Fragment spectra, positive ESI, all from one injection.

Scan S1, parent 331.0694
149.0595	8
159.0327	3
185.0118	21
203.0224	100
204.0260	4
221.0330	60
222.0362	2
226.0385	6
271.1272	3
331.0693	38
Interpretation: Unassigned. Eluted at 0.7 min.

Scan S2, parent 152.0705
59.0493	36	C3H7O+ loss of C5H3NO
89.0595	18
93.0697	6	C7H9+ loss of CHNO2
95.0490	20	C6H7O+ loss of C2H3NO
105.0698	7
107.0490	7	C7H7O+ loss of CH3NO
107.0854	7
109.0647	9	C7H9O+ loss of HNCO
110.0599	56	C6H8NO+ loss of C2H2O
111.0439	25	C6H7O2+ loss of C2H3N
111.0802	13
123.0803	9
125.0595	23	C7H9O2+ loss of HCN
152.0703	100	C8H10NO2+ (precursor)
Interpretation: Composition C8H10NO2+; not identified further. Eluted at 0.7 min.

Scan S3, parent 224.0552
76.0392	60	C2H6NO2+ loss of C8H4O3
113.9635	11
120.0806	16
131.9741	7
141.9584	10
149.0231	100	C8H5O3+ loss of C2H5NO2
150.0266	5
159.9689	18
160.0391	51	C9H6NO2+ loss of CH2O2 + H2O
165.0543	29	C9H9O3+ loss of CHNO2
178.0720	4
178.0863	14
200.9720	4
206.0788	21
Interpretation: Ion C10H10NO5+, likely [M+H]+ of C10H9NO5; structure open. Class: Carboxylic acids and derivatives. Eluted at 0.7 min.
Possible structures for C10H9NO5 [M+H]+ (probability): 2-(carboxymethylcarbamoyl)benzoic acid, O=C(O)CNC(=O)c1ccccc1C(=O)O, p=0.49 | 2-(1,1-dihydroxy-3-oxoisoindol-2-yl)acetic acid, O=C(O)CN1C(=O)c2ccccc2C1(O)O, p=0.03 | something else, p=0.48

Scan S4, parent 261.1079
86.0963	20	C5H12N+ loss of C5H5NO6
112.0756	53	C6H10NO+ loss of C4H7NO5
130.0862	18	C6H12NO2+ loss of C4H5NO4
138.0548	28	C7H8NO2+ loss of C3H9NO4
140.0704	11	C7H10NO2+ loss of C3H7NO4
154.0859	12	C8H12NO2+ loss of C2H5NO4
158.1173	24	C8H16NO2+ loss of C2HNO4
182.0809	29	C9H12NO3+ loss of CH5NO3
197.1285	18
200.0917	13	C9H14NO4+ loss of CH3NO2
225.0868	100	C10H13N2O4+ loss of 2 H2O
243.0975	64	C10H15N2O5+ loss of H2O
243.1330	13
261.1080	65	C10H17N2O6+ (precursor)
Interpretation: Composition C10H17N2O6+; not identified further. Eluted at 0.6 min.

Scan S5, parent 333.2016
70.0651	72	C4H8N+
86.0963	11	C5H12N+
116.0705	100	C5H10NO2+
137.0595	8	C8H9O2+ loss of C7H20N2O4
140.1071	4	C8H14NO+ loss of C7H15NO5
149.0596	38	C9H9O2+ loss of C6H20N2O4
150.0632	7
158.1173	37	C8H16NO2+ loss of C7H13NO4
218.1385	46	C10H20NO4+ loss of C5H9NO2
255.1343	5	C12H19N2O4+ loss of C3H10O2
256.1544	5	C13H22NO4+ loss of C2H7NO2
273.0940	17
273.1799	6	C13H25N2O4+ loss of C2H4O2
333.2022	83	C15H29N2O6+ (precursor)
Interpretation: Ion C15H29N2O6+, likely [M+H]+ of C15H28N2O6; structure open. Class: Carboxylic acids and derivatives. Eluted at 0.6 min.
Possible structures for C15H28N2O6 [M+H]+ (probability): BOC-ORN(BOC)-OH, CC(C)(C)OC(=O)NCCCC(NC(=O)OC(C)(C)C)C(=O)O, p=0.20 | something else, p=0.80

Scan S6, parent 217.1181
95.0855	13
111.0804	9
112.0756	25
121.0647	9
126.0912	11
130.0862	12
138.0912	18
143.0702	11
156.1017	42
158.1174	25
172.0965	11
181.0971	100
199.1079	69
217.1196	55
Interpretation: Unassigned. Eluted at 0.8 min.

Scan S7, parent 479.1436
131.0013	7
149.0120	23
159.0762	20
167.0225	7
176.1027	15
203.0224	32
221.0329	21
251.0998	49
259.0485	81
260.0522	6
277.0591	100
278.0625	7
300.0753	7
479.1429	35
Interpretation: No confident match or formula. Eluted at 0.8 min.

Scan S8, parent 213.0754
85.0647	43	C5H9O+ loss of C5H4O4
107.0854	23	C8H11+ loss of C2H2O5
125.0596	100	C7H9O2+ loss of C3H4O3
135.0439	30	C8H7O2+ loss of C2H6O3
149.0597	29	C9H9O2+ loss of CH2O2 + H2O
151.0388	86	C8H7O3+ loss of C2H6O2
152.1068	73
153.0547	28	C8H9O3+ loss of C2H4O2
153.0908	58
165.0544	49	C9H9O3+ loss of CH4O2
167.0695	36	C9H11O3+ loss of CH2O2
177.0543	30	C10H9O3+ loss of 2 H2O
195.0639	26
213.0733	28	C10H13O5+ (precursor)
Interpretation: Ion C10H13O5+, likely [M+H]+ of C10H12O5; structure open. Eluted at 0.8 min.

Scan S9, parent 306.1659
60.0446	51	C2H6NO+
84.0443	12	C4H6NO+
86.0963	65	C5H12N+
102.0549	36	C4H8NO2+
129.0657	37	C5H9N2O2+ loss of C7H15NO4
132.1018	62	C6H14NO2+ loss of C6H10N2O4
147.0762	99	C5H11N2O3+ loss of C7H13NO3
173.1283	16	C8H17N2O2+ loss of C4H7NO4
175.0712	100	C6H11N2O4+ loss of C6H13NO2
183.1129	9	C9H15N2O2+ loss of C3H9NO4
219.1337	47	C9H19N2O4+ loss of C3H5NO2
230.0472	8
288.1551	15	C12H22N3O5+ loss of H2O
306.1669	15	C12H24N3O6+ (precursor)
Interpretation: Ion C12H24N3O6+, likely [M+H]+ of C12H23N3O6; structure open. Eluted at 0.6 min.
Possible structures for C12H23N3O6 [M+H]+ (probability): Ser-Ser-Leu, CC(C)CC(NC(=O)C(CO)NC(=O)C(N)CO)C(=O)O, p=0.49 | Ser-Ser-Ile, CCC(C)C(NC(=O)C(CO)NC(=O)C(N)CO)C(=O)O, p=0.10 | something else, p=0.41

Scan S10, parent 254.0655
60.0446	47	C2H6NO+ loss of C9H6O5
70.0651	5	C4H8N+ loss of C7H4O6
88.0392	14	C3H6NO2+ loss of C8H6O4
88.0756	17
97.0647	11	C6H9O+ loss of C5H3NO5
106.0498	100	C3H8NO3+ loss of C8H4O3
139.0500	31
149.0231	96	C8H5O3+ loss of C3H7NO3
162.0909	6
190.0496	31	C10H8NO3+ loss of CH2O2 + H2O
194.0804	5
235.0717	8
235.1074	7
237.0886	7
Interpretation: Ion C11H12NO6+, likely [M+H]+ of C11H11NO6; structure open. Eluted at 0.6 min.
Possible structures for C11H11NO6 [M+H]+ (probability): 2-[[(1S)-1-carboxy-2-hydroxyethyl]carbamoyl]benzoic acid, O=C(O)c1ccccc1C(=O)NC(CO)C(=O)O, p=0.44 | 2-[(2S)-2-amino-2-carboxyethoxy]carbonylbenzoic acid, NC(COC(=O)c1ccccc1C(=O)O)C(=O)O, p=0.09 | something else, p=0.47

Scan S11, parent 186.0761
67.0543	15	C5H7+ loss of C3H5NO4
81.0698	15	C6H9+ loss of C2H3NO4
85.0646	15	C5H9O+ loss of C3H3NO3
95.0490	13	C6H7O+ loss of C2H5NO3
112.0755	32	C6H10NO+ loss of C2H2O3
113.0595	16	C6H9O2+ loss of C2H3NO2
123.0802	14
125.0596	13	C7H9O2+ loss of CH3NO2
140.0704	100	C7H10NO2+ loss of CH2O2
141.0545	33	C7H9O3+ loss of CH3NO
153.0544	14
158.0809	26	C7H12NO3+ loss of CO
168.0650	29	C8H10NO3+ loss of H2O
186.0758	25	C8H12NO4+ (precursor)
Interpretation: Composition C8H12NO4+; not identified further. Eluted at 0.5 min.

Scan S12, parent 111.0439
53.0389	3
55.0181	16	C3H3O+ loss of C3H4O
55.0545	100	C4H7+ loss of C2O2
56.0579	3
65.0387	3
67.0543	6	C5H7+ loss of CO2
68.0495	3
69.0335	3
83.0490	98	C5H7O+ loss of CO
84.0523	3
87.0039	11
93.0334	2
93.0697	3
111.0439	36	C6H7O2+ (precursor)
Interpretation: Composition C6H7O2+; not identified further. Possibly formed in the source. Eluted at 0.7 min.

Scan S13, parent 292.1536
84.0461	1
125.0981	1
136.0777	3
165.0542	2	C9H9O3+ loss of C7H13NO
173.1171	10	C9H17O3+ loss of C7H5NO
182.0811	4	C9H12NO3+ loss of C7H10O
205.0154	2
233.0902	2
247.1077	3
249.0418	5
251.1001	7
274.1439	24	C16H20NO3+ loss of H2O
275.1460	3
292.1540	100	C16H22NO4+ (precursor)
Interpretation: Composition C16H22NO4+; not identified further. Eluted at 0.9 min.

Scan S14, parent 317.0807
149.0594	3
150.0630	3
189.0329	5
207.0440	12
211.0901	4
218.9948	3
229.1012	26	C18H13+ loss of C2O4
237.0688	4
255.0803	100	C19H11O+ loss of CH2O3
256.0838	6
273.0909	62	C19H13O2+ loss of CO2
274.0943	4
299.0703	4	C20H11O3+ loss of H2O
317.0813	30	C20H13O4+ (precursor)
Interpretation: Formula only (level 4): ion C20H13O4+; adduct uncertain. Eluted at 0.7 min.

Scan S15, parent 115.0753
55.0545	4	C4H7+ loss of C2H4O2
69.0699	100	C5H9+ loss of CH2O2
70.0651	11
70.0732	4
73.0647	16	C4H9O+ loss of C2H2O
87.0439	3
87.0552	2
97.0647	10	C6H9O+ loss of H2O
115.0752	9	C6H11O2+ (precursor)
Interpretation: Level 2: Gamma-Caprolactone | C6H10O2 | [M+H]+ | CCC1CCC(=O)O1. Eluted at 0.7 min.

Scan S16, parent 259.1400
61.0398	5
95.0854	6	C7H11+ loss of C3H8N4O4
110.0963	4
112.0755	18	C6H10NO+ loss of C4H9N3O3
120.0806	4	C8H10N+ loss of C2H9N3O4
121.0646	19	C8H9O+ loss of C2H10N4O3
130.0861	6	C6H12NO2+ loss of C4H7N3O2
138.0912	14	C8H12NO+ loss of C2H7N3O3
156.1017	42	C8H14NO2+ loss of C2H5N3O2
173.0919	16	C7H13N2O3+ loss of C3H6N2O
181.0969	100	C9H13N2O2+ loss of CH6N2O2
182.1002	6
199.1076	77	C9H15N2O3+ loss of CH4N2O
200.1111	4
Interpretation: Ion C10H19N4O4+; neutral C10H18N4O4, RDBE 4; structure open. Eluted at 0.7 min.

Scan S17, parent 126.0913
79.0541	15	C6H7+ loss of CH5NO
81.0334	19	C5H5O+ loss of C2H7N
81.0698	96	C6H9+ loss of CH3NO
82.0650	80	C5H8N+ loss of C2H4O
83.0490	20	C5H7O+ loss of C2H5N
83.0854	27	C6H11+ loss of HNCO
85.0282	25
85.0647	16	C5H9O+ loss of C2H3N
97.0647	15	C6H9O+ loss of CH3N
98.0963	54	C6H12N+ loss of CO
99.0803	32	C6H11O+ loss of HCN
109.0282	45
109.0646	25	C7H9O+ loss of NH3
126.0911	100	C7H12NO+ (precursor)
Interpretation: Composition C7H12NO+; not identified further. Eluted at 0.7 min.

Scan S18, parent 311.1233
84.0443	29	C4H6NO+
123.0438	15	C7H7O2+ loss of C7H12N2O4
130.0496	14	C5H8NO3+ loss of C9H11NO3
136.0756	78	C8H10NO+ loss of C6H9NO5
139.0500	25
165.0544	100	C9H9O3+ loss of C5H10N2O3
180.0878	37
182.0810	88	C9H12NO3+ loss of C5H7NO3
202.0860	11	C12H12NO2+ loss of C2H7NO4
248.0911	11	C13H14NO4+ loss of CH5NO2
292.1181	14
293.1141	28
294.0959	14	C14H16NO6+ loss of NH3
311.1239	100	C14H19N2O6+ (precursor)
Interpretation: Level 3: C14H18N2O6 | [M+H]+ | Glutamyltyrosine or isomer | NC(CCC(O)=NC(Cc1ccc(O)cc1)C(=O)O)C(=O)O. Eluted at 0.6 min.

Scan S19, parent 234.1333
74.0236	22	C2H4NO2+ loss of C8H16O3
74.0600	40	C3H8NO+ loss of C7H12O4
88.0756	24	C4H10NO+ loss of C6H10O4
99.0439	24	C5H7O2+ loss of C5H13NO3
115.0752	51	C6H11O2+ loss of C4H9NO3
152.1068	45	C9H14NO+ loss of CH6O4
170.1173	100	C9H16NO2+ loss of CH2O2 + H2O
172.0967	20	C8H14NO3+ loss of C2H6O2
181.0856	26	C10H13O3+ loss of 2 H2O + NH3
188.1282	33	C9H18NO3+ loss of CH2O2
198.1119	20	C10H16NO3+ loss of 2 H2O
199.0963	35	C10H15O4+ loss of H2O + NH3
216.1215	45
234.1309	34	C10H20NO5+ (precursor)
Interpretation: Ion C10H20NO5+, likely [M+H]+ of C10H19NO5; structure open. Eluted at 0.6 min.

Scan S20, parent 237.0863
94.0650	43	C6H8N+ loss of C5H5NO4
118.0650	9	C8H8N+ loss of C3H5NO4
120.0442	11	C7H6NO+ loss of C4H7NO3
136.0756	100	C8H10NO+ loss of C3H3NO3
146.0599	66	C9H8NO+ loss of C2H5NO3
150.0547	30	C8H8NO2+ loss of C3H5NO2
164.0703	24	C9H10NO2+ loss of C2H3NO2
173.0120	12
174.0548	76	C10H8NO2+ loss of CH5NO2
191.0221	10
192.0653	99	C10H10NO3+ loss of CH3NO
202.0497	34	C11H8NO3+ loss of H2O + NH3
220.0601	38	C11H10NO4+ loss of NH3
237.0857	70	C11H13N2O4+ (precursor)
Interpretation: Level 3: C11H12N2O4 | [M+H]+ | Formylkynurenine or isomer | NC(CC(=O)c1ccccc1NC=O)C(=O)O. Belongs to Organic oxygen compounds / Organooxygen compounds. Eluted at 0.5 min.

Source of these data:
Source given for the study: built environment
Instrument: Q Exactive
Preparation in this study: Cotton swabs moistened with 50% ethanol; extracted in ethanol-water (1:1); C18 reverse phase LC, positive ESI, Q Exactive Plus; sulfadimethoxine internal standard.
Run details: extract: 50% ethanol; material: metal surface swab; setting: teaching building; method: C18 positive ESI Q Exactive Plus; surface location: stair_handrail
Study: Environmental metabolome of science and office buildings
